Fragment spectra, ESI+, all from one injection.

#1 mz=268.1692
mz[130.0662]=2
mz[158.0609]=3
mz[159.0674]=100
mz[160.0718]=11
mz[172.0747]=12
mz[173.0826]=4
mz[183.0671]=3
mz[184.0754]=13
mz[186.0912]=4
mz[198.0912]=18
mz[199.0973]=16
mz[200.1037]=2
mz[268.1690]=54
Likely formula C18H21NO ([M+H]+, ion C18H22NO+). Class: Quinolines and derivatives. Retention 5.3 min.
Structure candidates for C18H21NO [M+H]+, most likely first: 2-nona-3,6-dienyl-1H-quinolin-4-one, CCC=CCC=CCCc1cc(=O)c2ccccc2[nH]1: 30%; something else: 70%
Peaks: 159.0674: C10H9NO+•; 172.0747: C11H10NO+; 184.0754: C12H10NO+; 198.0912: C13H12NO+; 199.0973: C13H13NO+•; 268.1690: C18H22NO+ (precursor)

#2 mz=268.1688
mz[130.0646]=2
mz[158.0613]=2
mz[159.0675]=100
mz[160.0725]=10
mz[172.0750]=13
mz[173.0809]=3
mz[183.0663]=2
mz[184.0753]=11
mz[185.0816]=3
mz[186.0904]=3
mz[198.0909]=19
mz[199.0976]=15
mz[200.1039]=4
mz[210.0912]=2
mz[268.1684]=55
Likely formula C18H21NO ([M+H]+, ion C18H22NO+). Class: Quinolines and derivatives. Retention 5.3 min.
Structure candidates for C18H21NO [M+H]+, most likely first: 2-nona-3,6-dienyl-1H-quinolin-4-one, CCC=CCC=CCCc1cc(=O)c2ccccc2[nH]1: 30%; something else: 70%
Peaks: 159.0675: C10H9NO+•; 172.0750: C11H10NO+; 184.0753: C12H10NO+; 198.0909: C13H12NO+; 199.0976: C13H13NO+•; 268.1684: C18H22NO+ (precursor)

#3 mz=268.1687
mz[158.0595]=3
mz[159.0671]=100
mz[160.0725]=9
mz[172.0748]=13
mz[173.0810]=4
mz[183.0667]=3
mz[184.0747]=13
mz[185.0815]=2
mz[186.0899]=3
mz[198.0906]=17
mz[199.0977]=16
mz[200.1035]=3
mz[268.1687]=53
Likely formula C18H21NO ([M+H]+, ion C18H22NO+). Class: Quinolines and derivatives. Retention 5.3 min.
Structure candidates for C18H21NO [M+H]+, most likely first: 2-nona-3,6-dienyl-1H-quinolin-4-one, CCC=CCC=CCCc1cc(=O)c2ccccc2[nH]1: 30%; something else: 70%
Peaks: 159.0671: C10H9NO+•; 172.0748: C11H10NO+; 184.0747: C12H10NO+; 198.0906: C13H12NO+; 199.0977: C13H13NO+•; 268.1687: C18H22NO+ (precursor)

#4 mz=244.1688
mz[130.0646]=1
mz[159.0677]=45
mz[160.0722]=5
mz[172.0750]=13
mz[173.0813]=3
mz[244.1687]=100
C16H21NO, seen as [M+H]+; assigned to HHQ, CCCCCCCc1cc(=O)c2ccccc2[nH]1. Class: Quinolines and derivatives. Retention 5.3 min.
Structure candidates for C16H21NO [M+H]+, most likely first: HHQ, CCCCCCCc1cc(=O)c2ccccc2[nH]1: 100%; something else: 0%
Peaks: 159.0677: C10H9NO+•; 172.0750: C11H10NO+; 244.1687: C16H22NO+ (precursor)

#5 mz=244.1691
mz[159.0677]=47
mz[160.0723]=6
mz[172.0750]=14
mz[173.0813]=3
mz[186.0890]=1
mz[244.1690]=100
C16H21NO, seen as [M+H]+; assigned to HHQ, CCCCCCCc1cc(=O)c2ccccc2[nH]1. Class: Quinolines and derivatives. Retention 5.4 min.
Structure candidates for C16H21NO [M+H]+, most likely first: HHQ, CCCCCCCc1cc(=O)c2ccccc2[nH]1: 100%; something else: 0%
Peaks: 159.0677: C10H9NO+•; 172.0750: C11H10NO+; 244.1690: C16H22NO+ (precursor)

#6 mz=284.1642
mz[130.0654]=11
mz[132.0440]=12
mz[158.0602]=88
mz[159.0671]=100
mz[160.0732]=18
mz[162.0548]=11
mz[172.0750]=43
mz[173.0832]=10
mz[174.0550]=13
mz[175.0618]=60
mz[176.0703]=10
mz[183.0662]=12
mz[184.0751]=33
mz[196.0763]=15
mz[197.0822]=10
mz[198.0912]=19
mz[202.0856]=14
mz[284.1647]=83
Level 3: related to the [M+H]+ ion of a known compound, CCCCCC=CCc1c(C)c(O)c2ccccc2[n+]1[O-], with -H2 (-2.0157 Da). Likely C18H21NO2, observed as [M+H]+. Suggests two fewer hydrogens (one more ring or double bond). Treat the relationship as a lead only. Retention 5.4 min.
Peaks: 130.0654: C9H8N+; 132.0440: C8H6NO+; 158.0602: C10H8NO+; 159.0671: C10H9NO+•; 162.0548: C9H8NO2+; 172.0750: C11H10NO+; 173.0832: C11H11NO+•; 174.0550: C10H8NO2+; 175.0618: C10H9NO2+•; 176.0703: C10H10NO2+; 183.0662: C12H9NO+•; 184.0751: C12H10NO+; 197.0822: C13H11NO+•; 198.0912: C13H12NO+; 202.0856: C12H12NO2+; 284.1647: C18H22NO2+ (precursor)

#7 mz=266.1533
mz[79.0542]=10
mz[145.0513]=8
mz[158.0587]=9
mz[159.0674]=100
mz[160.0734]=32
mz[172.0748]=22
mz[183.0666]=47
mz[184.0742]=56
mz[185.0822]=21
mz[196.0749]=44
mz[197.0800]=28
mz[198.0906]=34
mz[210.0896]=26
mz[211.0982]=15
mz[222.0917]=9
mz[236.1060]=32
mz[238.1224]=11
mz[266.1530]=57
Best formula C18H19NO as [M+H]+; not identified further. Retention 5.7 min.
Peaks: 79.0542: C6H7+; 158.0587: C10H8NO+; 159.0674: C10H9NO+•; 172.0748: C11H10NO+; 183.0666: C12H9NO+•; 184.0742: C12H10NO+; 185.0822: C12H11NO+•; 196.0749: C13H10NO+; 198.0906: C13H12NO+; 210.0896: C14H12NO+; 211.0982: C14H13NO+•; 236.1060: C16H14NO+; 238.1224: C16H16NO+; 266.1530: C18H20NO+ (precursor)

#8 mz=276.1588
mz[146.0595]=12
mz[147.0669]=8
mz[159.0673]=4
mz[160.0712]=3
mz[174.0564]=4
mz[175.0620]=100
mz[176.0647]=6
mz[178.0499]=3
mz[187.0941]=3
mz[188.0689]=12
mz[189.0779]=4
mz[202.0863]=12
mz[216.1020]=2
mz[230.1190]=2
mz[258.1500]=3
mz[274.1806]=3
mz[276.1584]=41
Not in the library, but it fragments like 2-heptyl-3-hydroxy-4(1H)-Quinolone (CCCCCCCc1[nH]c2ccccc2c(=O)c1O) offset by +15.9949 = +O. Ion C16H22NO3+, neutral C16H21NO3. Treat the relationship as a lead only. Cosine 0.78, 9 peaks. Retention 5.7 min.
Peaks: 146.0595: C9H8NO+; 175.0620: C10H9NO2+•; 178.0499: C9H8NO3+; 188.0689: C11H10NO2+; 202.0863: C12H12NO2+; 216.1020: C13H14NO2+; 276.1584: C16H22NO3+ (precursor)

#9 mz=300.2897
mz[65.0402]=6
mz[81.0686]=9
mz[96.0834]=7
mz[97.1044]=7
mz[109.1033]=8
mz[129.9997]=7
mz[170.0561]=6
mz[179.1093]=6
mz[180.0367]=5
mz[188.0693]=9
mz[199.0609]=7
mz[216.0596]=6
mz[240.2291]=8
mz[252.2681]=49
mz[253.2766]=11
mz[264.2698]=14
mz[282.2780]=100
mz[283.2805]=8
The ion is C18H38NO2+. Retention 5.8 min.
Peaks: 81.0686: C6H9+; 252.2681: C17H34N+; 282.2780: C18H36NO+

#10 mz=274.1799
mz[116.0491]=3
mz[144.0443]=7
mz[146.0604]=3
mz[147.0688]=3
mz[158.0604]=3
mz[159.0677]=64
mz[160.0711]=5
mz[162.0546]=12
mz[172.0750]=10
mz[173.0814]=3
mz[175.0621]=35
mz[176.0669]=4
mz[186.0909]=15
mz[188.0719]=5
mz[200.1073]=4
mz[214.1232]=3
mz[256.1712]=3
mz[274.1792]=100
Likely formula C17H23NO2 ([M+H]+, ion C17H24NO2+). Class: Quinolines and derivatives. Retention 5.8 min.
Structure candidates for C17H23NO2 [M+H]+, most likely first: 2-n-octyl-4-hydroxyquinoline N-oxide, CCCCCCCCc1cc(O)c2ccccc2[n+]1[O-]: 48%; 2-heptyl-1-methoxy-4(1H)-quinolinone, CCCCCCCc1cc(=O)c2ccccc2n1OC: 5%; something else: 47%
Peaks: 116.0491: C8H6N+; 144.0443: C9H6NO+; 146.0604: C9H8NO+; 158.0604: C10H8NO+; 159.0677: C10H9NO+•; 162.0546: C9H8NO2+; 172.0750: C11H10NO+; 175.0621: C10H9NO2+•; 186.0909: C12H12NO+; 274.1792: C17H24NO2+ (precursor)

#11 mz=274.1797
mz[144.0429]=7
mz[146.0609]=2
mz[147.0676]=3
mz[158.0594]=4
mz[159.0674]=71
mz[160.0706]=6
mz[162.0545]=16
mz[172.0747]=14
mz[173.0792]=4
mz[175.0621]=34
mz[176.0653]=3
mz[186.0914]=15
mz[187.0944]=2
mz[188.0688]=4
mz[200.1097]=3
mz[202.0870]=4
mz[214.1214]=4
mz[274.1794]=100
Likely formula C17H23NO2 ([M+H]+, ion C17H24NO2+). Class: Quinolines and derivatives. Retention 5.8 min.
Structure candidates for C17H23NO2 [M+H]+, most likely first: 2-n-octyl-4-hydroxyquinoline N-oxide, CCCCCCCCc1cc(O)c2ccccc2[n+]1[O-]: 48%; 2-heptyl-1-methoxy-4(1H)-quinolinone, CCCCCCCc1cc(=O)c2ccccc2n1OC: 5%; something else: 47%
Peaks: 144.0429: C9H6NO+; 158.0594: C10H8NO+; 159.0674: C10H9NO+•; 162.0545: C9H8NO2+; 172.0747: C11H10NO+; 175.0621: C10H9NO2+•; 186.0914: C12H12NO+; 214.1214: C14H16NO+; 274.1794: C17H24NO2+ (precursor)

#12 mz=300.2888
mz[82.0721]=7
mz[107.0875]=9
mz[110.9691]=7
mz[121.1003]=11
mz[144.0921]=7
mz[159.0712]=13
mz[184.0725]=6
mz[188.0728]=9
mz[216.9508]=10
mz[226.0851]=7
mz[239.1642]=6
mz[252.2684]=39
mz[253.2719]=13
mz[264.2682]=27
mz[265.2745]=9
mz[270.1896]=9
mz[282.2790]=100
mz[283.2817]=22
The ion is C18H38NO2+. Retention 5.8 min.
Peaks: 121.1003: C9H13+; 252.2684: C17H34N+; 264.2682: C18H34N+; 282.2790: C18H36NO+

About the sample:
Organism or sample type: Pseudomonas aeruginosa
Instrument: impact
Time: 72 h
Medium: ASMDM artificial sputum medium
Setting: static 24-well plate, 37 C
Porcine gastric mucin % w/v: 1
Strain: PAO1
Dataset: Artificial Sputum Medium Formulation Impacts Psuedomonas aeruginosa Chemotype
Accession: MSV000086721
